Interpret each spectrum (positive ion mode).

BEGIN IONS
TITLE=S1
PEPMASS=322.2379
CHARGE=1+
81.0700 19 C6H9+
93.0701 18 C7H9+
95.0855 20 C7H11+
101.0598 128 C5H9O2+
107.0857 18 C8H11+
116.0707 25 C5H10NO2+
118.0863 93 C5H12NO2+
130.0863 66 C6H12NO2+
133.1016 20 C10H13+
138.1278 57 C9H16N+
145.1013 20 C11H13+
157.1012 20 C12H13+
184.1334 78 C10H18NO2+
186.1491 63 C10H20NO2+
198.1497 40 C11H20NO2+
199.1694 35 C12H23O2+
241.1592 20 C17H21O+ loss of C2H11NO2
244.1409 22
245.1540 20 C16H21O2+ loss of C3H11NO
252.1961 78 C15H26NO2+ loss of C4H6O
254.2116 173 C15H28NO2+ loss of C4H4O
259.1332 25
259.1696 37 C17H23O2+ loss of C2H9NO
262.2164 26 C17H28NO+ loss of C2H4O2
269.1538 27
276.1659 23
287.1277 35
287.1644 83
290.2119 234 C18H28NO2+ loss of CH4O
290.2478 48
304.1593 29
304.1934 39
304.2280 67 C19H30NO2+ loss of H2O
305.1389 62
305.1751 104
322.2380 999 C19H32NO3+ (precursor)
END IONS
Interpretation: The ion is C19H32NO3+. (p = 0.98). Eluted at 7.6 min.

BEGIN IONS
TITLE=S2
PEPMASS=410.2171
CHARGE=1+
95.0856 234 C7H11+
107.0857 224 C8H11+
109.1013 185 C8H13+
119.0856 233 C9H11+
121.1012 215 C9H13+
133.1013 229 C10H13+
145.1014 185 C11H13+
157.1010 199 C12H13+
171.1169 206 C13H15+
173.0963 186 C12H13O+
183.1169 200 C14H15+
241.1232 213
255.1392 206
269.1540 292 C18H21O2+
283.1335 177 C18H19O3+
283.1694 229 C19H23O2+
287.1647 223 C18H23O3+
297.1486 231 C19H21O3+
297.1851 184 C20H25O2+
301.1800 280 C19H25O3+
311.1645 249 C20H23O3+ loss of CH9NO4
315.1593 417 C19H23O4+ loss of C2H9NO3
329.1750 581 C20H25O4+ loss of CH7NO3
333.1701 338 C19H25O5+ loss of C2H7NO2
339.1614 195
343.1546 370 C20H23O5+ loss of CH9NO2
347.1485 200 C19H23O6+ loss of C2H9NO
347.1861 540 C20H27O5+ loss of CH5NO2
357.1695 554 C21H25O5+ loss of 2 H2O + NH3
357.2074 332
361.1651 377 C20H25O6+ loss of CH7NO
375.1802 999 C21H27O6+ loss of H2O + NH3
375.2189 381
393.1521 250
393.1915 857 C21H29O7+ loss of NH3
410.2203 231 C21H32NO7+ (precursor)
END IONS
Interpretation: Likely formula C21H28O7 ([M+NH4]+, ion C21H32NO7+). (p = 0.98). Eluted at 7.7 min.

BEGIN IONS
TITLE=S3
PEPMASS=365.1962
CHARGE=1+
81.0701 410 C6H9+
93.0700 388 C7H9+
95.0492 326 C6H7O+
95.0855 454 C7H11+
105.0700 346 C8H9+
107.0855 470 C8H11+
109.0648 358 C7H9O+
109.1013 406 C8H13+
119.0856 453 C9H11+
121.1012 434 C9H13+
123.0806 351 C8H11O+
133.1013 448 C10H13+
145.1012 431 C11H13+
157.1012 503 C12H13+
159.1169 438 C12H15+
161.0965 340 C11H13O+
171.1168 497 C13H15+
173.0963 316 C12H13O+
173.1326 328 C13H17+
185.1323 374 C14H17+
187.1118 321 C13H15O+
199.1118 355 C14H15O+
213.1275 347 C15H17O+
217.1229 336 C14H17O2+
241.1588 317 C17H21O+
269.1551 348
273.1496 321 C17H21O3+ loss of C3H8O3
283.1706 468
287.1656 504
301.1813 588
319.1918 531
329.1764 619
330.1795 337
347.1864 874 C20H27O5+ loss of H2O
348.1920 488
365.1973 999 C20H29O6+ (precursor)
END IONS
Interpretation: Likely formula C20H28O6 ([M+H]+, ion C20H29O6+). (p = 0.97). Eluted at 7.7 min.

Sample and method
Source given for the study: environmental samples
Mass spectrometer: Q Exactive
Study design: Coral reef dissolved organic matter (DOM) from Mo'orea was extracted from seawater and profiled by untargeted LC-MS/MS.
Material: seawater DOM (PPL extract)
Setting: coral reef, Mo'orea
Method: Q Exactive LC-MS/MS, PPL extract
Title: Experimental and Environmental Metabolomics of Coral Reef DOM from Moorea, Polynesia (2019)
